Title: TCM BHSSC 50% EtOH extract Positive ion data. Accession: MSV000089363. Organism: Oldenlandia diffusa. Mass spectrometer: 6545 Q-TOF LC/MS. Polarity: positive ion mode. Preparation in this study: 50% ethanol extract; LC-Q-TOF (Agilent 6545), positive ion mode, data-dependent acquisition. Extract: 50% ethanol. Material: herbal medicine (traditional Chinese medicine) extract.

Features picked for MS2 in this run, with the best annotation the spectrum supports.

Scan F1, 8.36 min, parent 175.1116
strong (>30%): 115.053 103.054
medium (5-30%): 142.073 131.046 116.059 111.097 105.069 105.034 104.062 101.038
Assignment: Tentative composition C12H15O+.
Annotated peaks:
101.038 C8H5+ (C4H10O lost)
103.054 C8H7+ (C4H8O lost)
105.034 C7H5O+ (C5H10 lost)
105.069 C8H9+ (C4H6O lost)
115.053 C9H7+ (C3H8O lost)

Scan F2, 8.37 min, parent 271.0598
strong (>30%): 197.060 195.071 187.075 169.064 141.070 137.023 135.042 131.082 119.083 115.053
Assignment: Ion formula C15H11O5+; adduct and structure open.
Annotated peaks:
115.053 C9H7+
135.042 C8H7O2+
137.023 C7H5O3+
141.070 C11H9+
169.064 C12H9O+
187.075 C12H11O2+ (C3O3 lost)
197.060 C13H9O2+ (C2H2O3 lost)

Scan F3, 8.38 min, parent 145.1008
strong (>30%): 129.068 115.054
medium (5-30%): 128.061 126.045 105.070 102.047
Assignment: Ion formula C11H13+; adduct and structure open.
Annotated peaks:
105.070 C8H9+ (C3H4 lost)
115.054 C9H7+ (C2H6 lost)

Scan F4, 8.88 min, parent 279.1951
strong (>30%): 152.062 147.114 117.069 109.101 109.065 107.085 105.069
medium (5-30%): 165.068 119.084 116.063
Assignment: Ion formula C17H27O3+; adduct and structure open.
Annotated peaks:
105.069 C8H9+
107.085 C8H11+
109.065 C7H9O+
109.101 C8H13+
117.069 C9H9+
119.084 C9H11+

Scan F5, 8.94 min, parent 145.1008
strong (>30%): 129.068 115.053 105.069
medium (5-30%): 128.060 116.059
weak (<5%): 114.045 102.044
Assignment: Ion formula C11H13+; adduct and structure open.
Annotated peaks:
105.069 C8H9+ (C3H4 lost)
115.053 C9H7+ (C2H6 lost)
129.068 C10H9+ (CH4 lost)

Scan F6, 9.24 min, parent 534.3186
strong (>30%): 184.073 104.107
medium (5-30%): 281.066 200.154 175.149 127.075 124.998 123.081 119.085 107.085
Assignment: C26H49NO8P+; most likely C26H48NO8P as [M+H]+. No structure assigned. Class: Glycerophospholipids.
Annotated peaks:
104.107 C5H14NO+
107.085 C8H11+
119.085 C9H11+
123.081 C8H11O+
124.998 C2H6O4P+
127.075 C7H11O2+
175.149 C13H19+
184.073 C5H15NO4P+

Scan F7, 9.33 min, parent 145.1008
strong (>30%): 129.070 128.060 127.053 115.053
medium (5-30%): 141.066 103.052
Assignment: Ion formula C11H13+; adduct and structure open.
Annotated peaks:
115.053 C9H7+ (C2H6 lost)
129.070 C10H9+ (CH4 lost)

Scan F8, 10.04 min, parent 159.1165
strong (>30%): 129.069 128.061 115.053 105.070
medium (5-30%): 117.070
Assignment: Ion formula C12H15+; adduct and structure open.
Annotated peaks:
105.070 C8H9+ (C4H6 lost)
115.053 C9H7+ (C3H8 lost)
117.070 C9H9+ (C3H6 lost)
129.069 C10H9+ (C2H6 lost)

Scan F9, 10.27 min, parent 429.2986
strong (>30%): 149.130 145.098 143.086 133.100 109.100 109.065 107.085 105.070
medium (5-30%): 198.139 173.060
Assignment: Ion formula C27H41O4+; adduct and structure open.
Annotated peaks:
105.070 C8H9+
107.085 C8H11+
109.065 C7H9O+
109.100 C8H13+
133.100 C10H13+
143.086 C11H11+
173.060 C11H9O2+

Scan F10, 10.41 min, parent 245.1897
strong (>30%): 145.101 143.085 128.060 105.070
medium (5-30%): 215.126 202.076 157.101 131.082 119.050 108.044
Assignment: Ion formula C17H25O+; adduct and structure open.
Annotated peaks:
105.070 C8H9+
119.050 C8H7O+
143.085 C11H11+
145.101 C11H13+
157.101 C12H13+ (C5H12O lost)

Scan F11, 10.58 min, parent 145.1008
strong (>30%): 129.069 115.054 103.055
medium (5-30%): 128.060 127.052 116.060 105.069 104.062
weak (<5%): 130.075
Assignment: Ion formula C11H13+; adduct and structure open.
Annotated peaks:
103.055 C8H7+ (C3H6 lost)
105.069 C8H9+ (C3H4 lost)
115.054 C9H7+ (C2H6 lost)
129.069 C10H9+ (CH4 lost)

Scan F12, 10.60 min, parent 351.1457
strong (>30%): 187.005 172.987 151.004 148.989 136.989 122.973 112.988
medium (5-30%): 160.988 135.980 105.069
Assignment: No confident match or formula.

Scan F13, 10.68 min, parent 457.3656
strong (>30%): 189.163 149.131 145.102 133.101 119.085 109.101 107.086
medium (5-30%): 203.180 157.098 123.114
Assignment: Ion formula C30H49O3+; adduct and structure open. Class: Prenol lipids.
Annotated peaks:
107.086 C8H11+
109.101 C8H13+
119.085 C9H11+
133.101 C10H13+
145.102 C11H13+
149.131 C11H17+
189.163 C14H21+
203.180 C15H23+

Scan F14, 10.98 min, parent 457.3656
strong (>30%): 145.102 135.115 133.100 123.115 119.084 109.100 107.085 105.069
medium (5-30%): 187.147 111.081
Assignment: Ion formula C30H49O3+; adduct and structure open.
Annotated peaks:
105.069 C8H9+
107.085 C8H11+
109.100 C8H13+
111.081 C7H11O+
119.084 C9H11+
123.115 C9H15+
133.100 C10H13+
135.115 C10H15+
145.102 C11H13+
187.147 C14H19+

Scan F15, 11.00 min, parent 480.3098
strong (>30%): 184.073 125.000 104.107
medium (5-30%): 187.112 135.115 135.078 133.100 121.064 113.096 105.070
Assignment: [M+H]+ of LPC 15:1, C23H46NO7P (rule-based lipid annotation).
Annotated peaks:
104.107 C5H14NO+
105.070 C8H9+
113.096 C7H13O+
121.064 C8H9O+
125.000 C2H6O4P+
133.100 C10H13+
184.073 C5H15NO4P+
187.112 C13H15O+

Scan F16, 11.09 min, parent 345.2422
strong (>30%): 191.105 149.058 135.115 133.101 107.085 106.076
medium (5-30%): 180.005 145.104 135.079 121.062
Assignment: Ion formula C22H33O3+; adduct and structure open.
Annotated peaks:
107.085 C8H11+
133.101 C10H13+
135.079 C9H11O+
135.115 C10H15+
191.105 C12H15O2+

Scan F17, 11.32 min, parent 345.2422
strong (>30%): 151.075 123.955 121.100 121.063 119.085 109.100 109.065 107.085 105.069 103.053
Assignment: Ion formula C22H33O3+; adduct and structure open.
Annotated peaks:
103.053 C8H7+
105.069 C8H9+
107.085 C8H11+
109.065 C7H9O+
109.100 C8H13+
119.085 C9H11+
121.100 C9H13+
151.075 C9H11O2+

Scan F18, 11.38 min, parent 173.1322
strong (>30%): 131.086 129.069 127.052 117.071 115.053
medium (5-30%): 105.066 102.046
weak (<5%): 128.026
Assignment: Ion formula C13H17+; adduct and structure open.
Annotated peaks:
115.053 C9H7+ (C4H10 lost)
117.071 C9H9+ (C4H8 lost)
129.069 C10H9+ (C3H8 lost)
131.086 C10H11+ (C3H6 lost)

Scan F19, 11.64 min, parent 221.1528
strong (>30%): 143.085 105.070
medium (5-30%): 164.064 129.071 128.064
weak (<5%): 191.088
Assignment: C14H21O2+; most likely C14H20O2 as [M+H]+. No structure assigned.
Annotated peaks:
105.070 C8H9+
143.085 C11H11+ (C3H10O2 lost)
Structure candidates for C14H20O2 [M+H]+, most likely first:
2-Phenylethyl hexanoate, CCCCCC(=O)OCCc1ccccc1 0.14
not listed 0.86

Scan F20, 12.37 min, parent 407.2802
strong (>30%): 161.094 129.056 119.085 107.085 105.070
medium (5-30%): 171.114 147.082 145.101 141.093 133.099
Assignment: Ion formula C24H39O5+; adduct and structure open.
Annotated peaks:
105.070 C8H9+
107.085 C8H11+
119.085 C9H11+
145.101 C11H13+
161.094 C11H13O+

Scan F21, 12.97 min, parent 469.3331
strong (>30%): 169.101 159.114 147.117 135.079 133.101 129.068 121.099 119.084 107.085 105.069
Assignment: Ion formula C30H45O4+; adduct and structure open.
Annotated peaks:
105.069 C8H9+
107.085 C8H11+
119.084 C9H11+
121.099 C9H13+
129.068 C10H9+
133.101 C10H13+
135.079 C9H11O+
147.117 C11H15+
169.101 C13H13+

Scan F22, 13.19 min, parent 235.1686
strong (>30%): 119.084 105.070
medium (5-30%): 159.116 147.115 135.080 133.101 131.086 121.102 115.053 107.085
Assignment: Ion formula C15H23O2+; adduct and structure open.
Annotated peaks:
105.070 C8H9+
107.085 C8H11+
115.053 C9H7+
119.084 C9H11+
121.102 C9H13+
131.086 C10H11+
133.101 C10H13+
135.080 C9H11O+
159.116 C12H15+ (C3H8O2 lost)

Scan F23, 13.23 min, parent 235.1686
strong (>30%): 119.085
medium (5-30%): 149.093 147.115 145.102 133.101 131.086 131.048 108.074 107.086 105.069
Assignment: Ion formula C15H23O2+; adduct and structure open.
Annotated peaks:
105.069 C8H9+
107.086 C8H11+
119.085 C9H11+
131.086 C10H11+
133.101 C10H13+
145.102 C11H13+ (C4H10O2 lost)
147.115 C11H15+ (C4H8O2 lost)

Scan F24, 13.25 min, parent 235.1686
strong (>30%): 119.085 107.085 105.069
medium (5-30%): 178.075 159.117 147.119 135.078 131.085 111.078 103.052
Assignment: Ion formula C15H23O2+; adduct and structure open.
Annotated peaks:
105.069 C8H9+
107.085 C8H11+
119.085 C9H11+
131.085 C10H11+
159.117 C12H15+ (C3H8O2 lost)
Structure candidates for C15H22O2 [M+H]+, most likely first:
Bakkenolide A, C=C1COC(=O)C12CC1CCCC(C)C1(C)C2 0.14
Dihydroisoalantolactone, C=C1CCCC2(C)CC3OC(=O)C(C)C3CC12 0.04
not listed 0.82

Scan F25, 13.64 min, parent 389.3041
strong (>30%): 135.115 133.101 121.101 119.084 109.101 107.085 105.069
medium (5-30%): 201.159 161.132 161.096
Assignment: C25H41O3+; most likely C25H40O3 as [M+H]+. No structure assigned.
Annotated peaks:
105.069 C8H9+
107.085 C8H11+
109.101 C8H13+
119.084 C9H11+
121.101 C9H13+
133.101 C10H13+
135.115 C10H15+
161.096 C11H13O+
161.132 C12H17+

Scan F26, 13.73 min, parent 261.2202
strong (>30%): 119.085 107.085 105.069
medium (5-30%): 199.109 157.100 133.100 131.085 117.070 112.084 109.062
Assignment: Ion formula C18H29O+; adduct and structure open.
Annotated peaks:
105.069 C8H9+
107.085 C8H11+
117.070 C9H9+
119.085 C9H11+
131.085 C10H11+
133.100 C10H13+

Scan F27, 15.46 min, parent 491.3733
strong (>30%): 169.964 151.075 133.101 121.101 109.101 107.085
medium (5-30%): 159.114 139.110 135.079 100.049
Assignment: Ion formula C30H51O5+; adduct and structure open.
Annotated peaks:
107.085 C8H11+
109.101 C8H13+
121.101 C9H13+
133.101 C10H13+
135.079 C9H11O+
139.110 C9H15O+
151.075 C9H11O2+

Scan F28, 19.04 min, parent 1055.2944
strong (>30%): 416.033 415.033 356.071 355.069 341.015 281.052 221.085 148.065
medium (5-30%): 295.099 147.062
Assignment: No annotation.

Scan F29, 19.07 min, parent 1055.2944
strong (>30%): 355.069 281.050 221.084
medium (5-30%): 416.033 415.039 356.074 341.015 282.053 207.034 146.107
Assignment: No annotation.

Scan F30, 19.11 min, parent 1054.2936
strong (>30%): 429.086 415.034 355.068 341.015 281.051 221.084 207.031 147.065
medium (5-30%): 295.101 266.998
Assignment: No confident match or formula.

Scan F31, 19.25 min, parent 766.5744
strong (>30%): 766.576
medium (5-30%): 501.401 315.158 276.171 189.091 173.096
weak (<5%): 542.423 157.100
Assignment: No confident match or formula.

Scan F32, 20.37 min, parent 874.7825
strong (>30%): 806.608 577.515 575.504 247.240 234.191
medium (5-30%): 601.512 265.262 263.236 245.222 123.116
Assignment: Level 3: TG 52:3 | C55H100O6 | [M+NH4]+.
Annotated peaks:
123.116 C9H15+
247.240 C18H31+
263.236 C18H31O+
575.504 C37H67O4+
577.515 C37H69O4+
601.512 C39H69O4+

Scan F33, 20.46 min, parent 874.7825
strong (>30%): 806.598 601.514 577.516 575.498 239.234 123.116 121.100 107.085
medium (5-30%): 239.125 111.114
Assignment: Lipid: TG 52:3 (C55H100O6, [M+NH4]+). Sum composition; the individual chains are not resolved.
Annotated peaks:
107.085 C8H11+
121.100 C9H13+
123.116 C9H15+
239.125 C13H19O4+
239.234 C16H31O+
575.498 C37H67O4+
577.516 C37H69O4+
601.514 C39H69O4+

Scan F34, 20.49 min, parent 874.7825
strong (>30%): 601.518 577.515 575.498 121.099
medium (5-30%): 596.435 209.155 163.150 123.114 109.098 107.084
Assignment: [M+NH4]+ of TG 52:3, C55H100O6 (rule-based lipid annotation). Sum composition; the individual chains are not resolved.
Annotated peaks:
107.084 C8H11+
121.099 C9H13+
575.498 C37H67O4+
577.515 C37H69O4+
601.518 C39H69O4+

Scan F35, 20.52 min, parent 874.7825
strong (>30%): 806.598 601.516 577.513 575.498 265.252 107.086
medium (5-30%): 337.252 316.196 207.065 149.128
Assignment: triacylglycerol; TG 52:3; C55H100O6; [M+NH4]+.
Annotated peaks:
107.086 C8H11+
207.065 C11H11O4+
265.252 C18H33O+
337.252 C24H33O+
575.498 C37H67O4+
577.513 C37H69O4+
601.516 C39H69O4+

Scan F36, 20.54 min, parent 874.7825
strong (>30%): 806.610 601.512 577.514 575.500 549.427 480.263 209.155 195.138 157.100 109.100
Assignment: Ion formula C55H104NO6+; adduct and structure open. Class: Glycerolipids.
Annotated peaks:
109.100 C8H13+
157.100 C12H13+
195.138 C12H19O2+
209.155 C13H21O2+
575.500 C37H67O4+
577.514 C37H69O4+
601.512 C39H69O4+

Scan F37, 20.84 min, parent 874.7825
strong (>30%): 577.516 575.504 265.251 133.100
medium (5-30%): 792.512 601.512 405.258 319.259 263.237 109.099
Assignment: [M+NH4]+ of TG 52:3, C55H100O6 (rule-based lipid annotation). Sum composition; the individual chains are not resolved.
Annotated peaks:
109.099 C8H13+
133.100 C10H13+
263.237 C18H31O+
265.251 C18H33O+
575.504 C37H67O4+
577.516 C37H69O4+
601.512 C39H69O4+

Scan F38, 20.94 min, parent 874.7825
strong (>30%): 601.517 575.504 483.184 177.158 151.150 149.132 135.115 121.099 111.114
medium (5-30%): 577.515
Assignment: triacylglycerol; TG 52:3; C55H100O6; [M+NH4]+. Only the total of carbons and double bonds is known.
Annotated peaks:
121.099 C9H13+
149.132 C11H17+
575.504 C37H67O4+
577.515 C37H69O4+
601.517 C39H69O4+
